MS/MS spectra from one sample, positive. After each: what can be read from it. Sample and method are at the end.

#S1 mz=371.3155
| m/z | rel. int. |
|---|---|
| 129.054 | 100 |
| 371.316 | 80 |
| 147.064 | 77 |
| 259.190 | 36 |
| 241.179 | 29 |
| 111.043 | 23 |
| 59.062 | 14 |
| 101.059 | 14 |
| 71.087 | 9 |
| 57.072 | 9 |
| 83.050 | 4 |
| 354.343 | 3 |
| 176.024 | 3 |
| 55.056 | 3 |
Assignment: Neutral formula C22H42O4 ([M+H]+); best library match Di(2-ethylhexyl) adipate, SMILES CCCCC(CC)COC(=O)CCCCC(=O)OCC(CC)CCCC. (Lipids and lipid-like molecules / Fatty Acyls). It comes off at 249 s.

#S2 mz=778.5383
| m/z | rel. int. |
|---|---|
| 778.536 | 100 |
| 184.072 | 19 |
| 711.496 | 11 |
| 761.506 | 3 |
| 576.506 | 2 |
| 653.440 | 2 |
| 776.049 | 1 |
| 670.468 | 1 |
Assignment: Fragments are those of a phosphatidylcholine. Mass fits PC 36:6, C44H76NO8P, as [M+H]+. Only the total of carbons and double bonds is known. It comes off at 319 s.

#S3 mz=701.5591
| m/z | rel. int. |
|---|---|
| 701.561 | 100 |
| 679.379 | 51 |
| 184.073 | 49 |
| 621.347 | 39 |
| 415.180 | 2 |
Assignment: Lipid: SM 34:2;O2 (C39H77N2O6P, [M+H]+). It comes off at 322 s.

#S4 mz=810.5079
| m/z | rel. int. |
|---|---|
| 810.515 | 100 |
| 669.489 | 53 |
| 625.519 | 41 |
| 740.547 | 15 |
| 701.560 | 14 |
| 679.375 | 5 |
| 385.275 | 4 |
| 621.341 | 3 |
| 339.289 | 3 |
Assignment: Level 3: PE 42:11 | C47H72NO8P | [M+H]+. It comes off at 322 s.

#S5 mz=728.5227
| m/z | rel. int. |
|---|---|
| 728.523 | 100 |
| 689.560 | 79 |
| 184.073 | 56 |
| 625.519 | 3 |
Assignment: phosphatidylcholine; PC 32:3; C40H74NO8P; [M+H]+. It comes off at 324 s.

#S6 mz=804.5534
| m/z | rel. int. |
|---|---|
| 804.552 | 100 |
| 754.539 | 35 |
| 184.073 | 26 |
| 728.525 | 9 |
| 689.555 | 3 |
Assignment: Fragment formulas: 754.539 C42H77NO8P+, 728.525 C40H75NO8P+, 184.073 C5H15NO4P+. Level 3: PC 38:7 | C46H78NO8P | [M+H]+. It comes off at 325 s.

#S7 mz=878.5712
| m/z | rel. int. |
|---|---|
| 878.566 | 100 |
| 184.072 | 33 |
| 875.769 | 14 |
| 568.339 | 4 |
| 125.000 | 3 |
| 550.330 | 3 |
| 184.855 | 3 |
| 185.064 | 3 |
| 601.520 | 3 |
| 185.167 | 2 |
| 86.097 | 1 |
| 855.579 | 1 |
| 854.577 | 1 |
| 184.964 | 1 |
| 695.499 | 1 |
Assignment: [M+H]+ of PC 44:12, C52H80NO8P (rule-based lipid annotation). It comes off at 327 s.

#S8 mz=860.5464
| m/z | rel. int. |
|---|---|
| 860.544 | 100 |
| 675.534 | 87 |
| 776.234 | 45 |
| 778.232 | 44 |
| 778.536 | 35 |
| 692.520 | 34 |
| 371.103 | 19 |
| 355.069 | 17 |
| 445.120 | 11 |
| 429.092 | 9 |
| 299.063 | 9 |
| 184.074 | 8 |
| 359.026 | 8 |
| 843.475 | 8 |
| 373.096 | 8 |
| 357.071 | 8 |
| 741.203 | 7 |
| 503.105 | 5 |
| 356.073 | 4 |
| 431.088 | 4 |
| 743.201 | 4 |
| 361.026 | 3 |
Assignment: [M+H]+ of PS 42:8, C48H78NO10P (rule-based lipid annotation). Only the total of carbons and double bonds is known. It comes off at 331 s.

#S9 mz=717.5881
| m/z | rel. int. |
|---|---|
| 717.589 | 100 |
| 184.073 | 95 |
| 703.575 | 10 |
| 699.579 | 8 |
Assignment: [M+H]+ of SM 35:1;O2, C40H81N2O6P (rule-based lipid annotation). It comes off at 341 s.

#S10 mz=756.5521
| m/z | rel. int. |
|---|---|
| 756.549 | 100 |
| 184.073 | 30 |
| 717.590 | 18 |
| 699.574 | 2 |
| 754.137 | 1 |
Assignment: Lipid: PC 34:3 (C42H78NO8P, [M+H]+). It comes off at 341 s.

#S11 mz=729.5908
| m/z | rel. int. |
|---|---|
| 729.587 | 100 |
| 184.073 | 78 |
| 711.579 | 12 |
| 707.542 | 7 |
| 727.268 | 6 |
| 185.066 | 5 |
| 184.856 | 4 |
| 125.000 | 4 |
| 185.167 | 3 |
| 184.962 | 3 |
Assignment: Lipid: SM 36:2;O2 (C41H81N2O6P, [M+H]+). It comes off at 354 s.

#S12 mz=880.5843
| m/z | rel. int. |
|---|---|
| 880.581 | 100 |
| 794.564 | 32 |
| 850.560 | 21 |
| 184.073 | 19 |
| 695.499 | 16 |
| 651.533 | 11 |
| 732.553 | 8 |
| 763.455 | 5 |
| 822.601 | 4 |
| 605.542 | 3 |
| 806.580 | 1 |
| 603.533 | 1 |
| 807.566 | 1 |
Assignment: Level 3: PC 44:11 | C52H82NO8P | [M+H]+. It comes off at 357 s.

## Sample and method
Species: Mus musculus
Material: retinal tissue
Time: 1 year old
Method: QTOF positive mode
Sex: female
Project: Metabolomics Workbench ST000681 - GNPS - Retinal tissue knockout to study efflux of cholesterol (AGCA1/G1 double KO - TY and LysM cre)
Keywords: Metabolomics Workbench, ST000681, MS analysis
